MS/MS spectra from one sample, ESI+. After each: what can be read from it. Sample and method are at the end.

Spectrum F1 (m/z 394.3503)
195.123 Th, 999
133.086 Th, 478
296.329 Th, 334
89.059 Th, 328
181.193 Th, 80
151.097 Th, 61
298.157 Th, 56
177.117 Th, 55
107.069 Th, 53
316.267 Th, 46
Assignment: The ion is C21H48NO5+. Likely class: Organooxygen compounds. Retention time: 4.4 min.
Assigned peaks: m/z 107.069 C4H11O3+; m/z 151.097 C6H15O4+; m/z 181.193 C13H25+; m/z 195.123 C8H19O5+ (C13H29N lost); m/z 296.329 C20H42N+ (CH6O5 lost)

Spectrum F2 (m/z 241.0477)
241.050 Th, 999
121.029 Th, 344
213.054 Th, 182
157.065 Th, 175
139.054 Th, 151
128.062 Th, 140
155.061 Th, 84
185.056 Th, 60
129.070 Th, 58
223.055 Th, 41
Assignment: The ion is C14H9O4+. Retention time: 2.6 min.
Assigned peaks: m/z 121.029 C7H5O2+ (C7H4O2 lost); m/z 139.054 C11H7+ (C3H2O4 lost); m/z 157.065 C11H9O+ (C3O3 lost); m/z 213.054 C13H9O3+ (CO lost); m/z 241.050 C14H9O4+ (precursor)

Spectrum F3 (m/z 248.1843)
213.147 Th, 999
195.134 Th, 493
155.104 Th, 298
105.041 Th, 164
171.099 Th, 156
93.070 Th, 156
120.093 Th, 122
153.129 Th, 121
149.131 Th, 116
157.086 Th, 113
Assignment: The ion is C12H26NO4+. Retention time: 2.7 min.
Ranked candidates for C12H22O4 [M+NH4]+: 5-(hydroxymethyl)-3-(1-hydroxy-5-methylhexyl)oxolan-2-one, CC(C)CCCC(O)C1CC(CO)OC1=O, p=5%; CCCCCCC(O)C1CC(CO)OC1=O (in silico), p=5%; something else, p=90%
Assigned peaks: m/z 93.070 C7H9+ (C5H17NO4 lost); m/z 149.131 C11H17+ (CH9NO4 lost); m/z 153.129 C10H17O+ (C2H9NO3 lost); m/z 213.147 C12H21O3+ (H2O + NH3 lost)

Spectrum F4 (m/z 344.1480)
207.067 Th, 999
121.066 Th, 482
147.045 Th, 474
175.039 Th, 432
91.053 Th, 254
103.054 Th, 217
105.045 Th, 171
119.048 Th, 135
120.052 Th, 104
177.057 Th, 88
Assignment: The ion is C19H22NO5+. Likely class: Cinnamic acids and derivatives. Retention time: 2.5 min.
Assigned peaks: m/z 91.053 C7H7+; m/z 103.054 C8H7+; m/z 119.048 C8H7O+; m/z 121.066 C8H9O+; m/z 147.045 C9H7O2+ (C10H15NO3 lost); m/z 175.039 C10H7O3+ (C9H15NO2 lost); m/z 207.067 C11H11O4+ (C8H11NO lost)

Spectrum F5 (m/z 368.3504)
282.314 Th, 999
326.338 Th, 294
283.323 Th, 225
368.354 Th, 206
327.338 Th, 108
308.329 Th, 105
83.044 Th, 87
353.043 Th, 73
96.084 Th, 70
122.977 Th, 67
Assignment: The ion is C23H46NO2+. Retention time: 5.7 min.
Assigned peaks: m/z 282.314 C19H40N+ (C4H6O2 lost); m/z 308.329 C21H42N+ (C2H4O2 lost); m/z 368.354 C23H46NO2+ (precursor)

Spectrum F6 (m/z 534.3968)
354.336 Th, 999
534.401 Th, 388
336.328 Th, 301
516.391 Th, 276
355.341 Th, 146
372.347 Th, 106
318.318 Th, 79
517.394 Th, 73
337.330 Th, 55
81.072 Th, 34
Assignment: Likely formula C28H55NO8 ([M+H]+, ion C28H56NO8+). Retention time: 2.8 min.
Assigned peaks: m/z 336.328 C22H42NO+ (C6H14O7 lost); m/z 354.336 C22H44NO2+ (C6H12O6 lost); m/z 372.347 C22H46NO3+ (C6H10O5 lost); m/z 516.391 C28H54NO7+ (H2O lost); m/z 534.401 C28H56NO8+ (precursor)

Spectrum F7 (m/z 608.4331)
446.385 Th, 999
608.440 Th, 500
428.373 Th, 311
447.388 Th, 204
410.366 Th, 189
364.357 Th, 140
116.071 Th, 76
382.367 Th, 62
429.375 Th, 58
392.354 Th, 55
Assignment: Likely formula C31H61NO10 ([M+H]+, ion C31H62NO10+). Likely class: Fatty Acyls. Retention time: 2.9 min.
Assigned peaks: m/z 116.071 C5H10NO2+; m/z 364.357 C24H46NO+; m/z 382.367 C24H48NO2+; m/z 410.366 C25H48NO3+ (C6H14O7 lost); m/z 428.373 C25H50NO4+ (C6H12O6 lost); m/z 446.385 C25H52NO5+ (C6H10O5 lost); m/z 608.440 C31H62NO10+ (precursor)

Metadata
Instrument: Maxis II HD Bruker q-TOF
Run details: run type: standard; material: (3S,4R)-4-(hydroxymethyl)-3-[(1S)-1-hydroxy-5-methylhexyl]oxolan-2-one
Study: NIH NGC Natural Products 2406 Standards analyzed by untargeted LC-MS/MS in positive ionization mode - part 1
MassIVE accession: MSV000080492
